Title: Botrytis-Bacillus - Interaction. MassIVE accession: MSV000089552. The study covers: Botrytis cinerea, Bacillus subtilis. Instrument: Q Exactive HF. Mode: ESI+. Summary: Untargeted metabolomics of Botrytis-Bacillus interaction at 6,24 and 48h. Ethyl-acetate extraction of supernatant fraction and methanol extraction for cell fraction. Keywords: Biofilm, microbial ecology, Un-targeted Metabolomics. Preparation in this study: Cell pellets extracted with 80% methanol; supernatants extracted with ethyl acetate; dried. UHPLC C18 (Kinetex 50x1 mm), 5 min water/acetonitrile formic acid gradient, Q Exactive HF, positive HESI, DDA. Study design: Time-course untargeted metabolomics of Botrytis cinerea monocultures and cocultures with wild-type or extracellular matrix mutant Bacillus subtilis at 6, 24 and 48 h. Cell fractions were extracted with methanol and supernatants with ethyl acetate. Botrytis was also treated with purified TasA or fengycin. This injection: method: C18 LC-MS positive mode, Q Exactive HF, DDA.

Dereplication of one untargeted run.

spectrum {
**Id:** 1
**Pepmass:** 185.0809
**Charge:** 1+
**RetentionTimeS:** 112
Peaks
81.0704/100 C6H9+
125.0599/82 C7H9O2+ (loss of C2H4O2)
79.0548/21 C6H7+
143.0704/18 C7H11O3+ (loss of C2H2O)
97.0651/13 C6H9O+ (loss of C3H4O3)
86.0966/6
107.0488/6 C7H7O+ (loss of C2H6O3)
115.0759/5 C6H11O2+ (loss of C3H2O2)
69.0339/4 C4H5O+
55.0184/3
153.0538/3
}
C9H13O4+; most likely C9H12O4 as [M+H]+. No structure assigned.
Structure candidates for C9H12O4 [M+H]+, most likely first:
- COC(=O)C1CCC2CC1C(=O)O2, p=0.07
- methyl 2-oxo-2-(2-oxocyclohexyl)acetate, COC(=O)C(=O)C1CCCCC1=O, p=0.04
- (3-oxo-2-oxabicyclo[2.2.2]octan-6-yl) acetate, CC(=O)OC1CC2CCC1OC2=O, p=0.04
- (7-oxo-6-oxabicyclo[3.2.1]octan-4-yl) acetate, CC(=O)OC1CCC2CC1OC2=O, p=0.04
- other, p=0.81

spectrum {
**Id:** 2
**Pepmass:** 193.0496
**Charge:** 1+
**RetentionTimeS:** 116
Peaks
193.0495/100 precursor
165.0545/45 C9H9O3+ (loss of CO)
175.0394/19 C10H7O3+ (loss of H2O)
131.0488/11 C9H7O+ (loss of CH2O3)
147.0441/11 C9H7O2+ (loss of CH2O2)
121.0647/10 C8H9O+ (loss of C2O3)
137.0597/10 C8H9O2+ (loss of C2O2)
149.0600/5 C9H9O2+ (loss of CO2)
91.0548/4 C7H7+
95.0131/4
147.0806/3
109.0648/3 C7H9O+ (loss of C3O3)
159.0552/3
119.0496/3 C8H7O+ (loss of C2H2O3)
175.0747/2
107.0485/2 C7H7O+ (loss of C3H2O3)
133.1010/2
185.2378/2
119.0850/2
128.0666/2
}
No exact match. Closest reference: 3,4-Dihydroxymandelic acid, O=C(O)C(O)c1ccc(O)c(O)c1 ([M+H-H2O]+ 167.0339), shifted by +26.0157 (+C2H2). That gives C10H9O4+. The formula is firmer than the structure.

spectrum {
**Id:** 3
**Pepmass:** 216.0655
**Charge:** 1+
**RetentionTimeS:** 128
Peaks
216.0654/100 precursor
188.0706/24 C11H10NO2+ (loss of CO)
160.0759/17 C10H10NO+ (loss of C2O2)
187.0622/15 C11H9NO2+•
170.0600/12 C11H8NO+ (loss of CH2O2)
174.0546/6 C10H8NO2+ (loss of C2H2O)
186.0549/4 C11H8NO2+ (loss of CH2O)
198.0921/4
146.0594/4 C9H8NO+ (loss of C3H2O2)
185.0036/3
89.9812/3
}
C12H10NO3+; most likely C12H9NO3 as [M+H]+. No structure assigned.

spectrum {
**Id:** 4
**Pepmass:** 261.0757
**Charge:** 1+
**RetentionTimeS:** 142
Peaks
139.0391/100 C7H7O3+
121.0286/83 C7H5O2+
215.0709/42 C13H11O3+ (loss of CH2O2)
159.0801/38 C11H11O+
171.0804/33 C12H11O+ (loss of C2H2O4)
187.0754/18 C12H11O2+ (loss of C2H2O3)
223.1365/15
131.0858/14 C10H11+
141.0697/11 C11H9+
261.0757/10 precursor
173.0601/9 C11H9O2+ (loss of C3H4O3)
107.0495/8 C7H7O+
149.0600/8 C9H9O2+
243.0659/7 C14H11O4+ (loss of H2O)
144.0570/7
197.0597/6 C13H9O2+ (loss of CH2O2 + H2O)
169.0640/6
223.1589/6
91.0540/5 C7H7+
109.0286/5 C6H5O2+
102.1323/5
121.0642/5 C8H9O+
}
C14H13O5+; most likely C14H12O5 as [M+H]+. No structure assigned.

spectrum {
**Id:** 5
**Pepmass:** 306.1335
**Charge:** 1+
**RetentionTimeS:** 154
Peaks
246.0758/100 C13H12NO4+ (loss of C3H8O)
288.1223/78
270.1132/44 C16H16NO3+ (loss of 2 H2O)
220.9852/35
216.1024/32 C13H14NO2+ (loss of C3H6O3)
260.1286/31 C15H18NO3+ (loss of CH2O2)
206.0806/27 C11H12NO3+
288.0863/24
200.1066/16 C13H14NO+
306.1341/16 precursor
242.1175/12 C15H16NO2+ (loss of CH2O2 + H2O)
230.1173/11 C14H16NO2+ (loss of C2H4O3)
218.0816/11 C12H12NO3+ (loss of C4H8O2)
244.0963/10
190.0858/10 C11H12NO2+
278.1375/9
81.0338/8 C5H5O+
228.1019/8 C14H14NO2+ (loss of C2H6O3)
109.0281/7 C6H5O2+
172.1125/7 C12H14N+
163.0611/7 C6H11O5+
296.0865/7
63.9218/5
}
Ion formula C16H20NO5+; adduct and structure open.
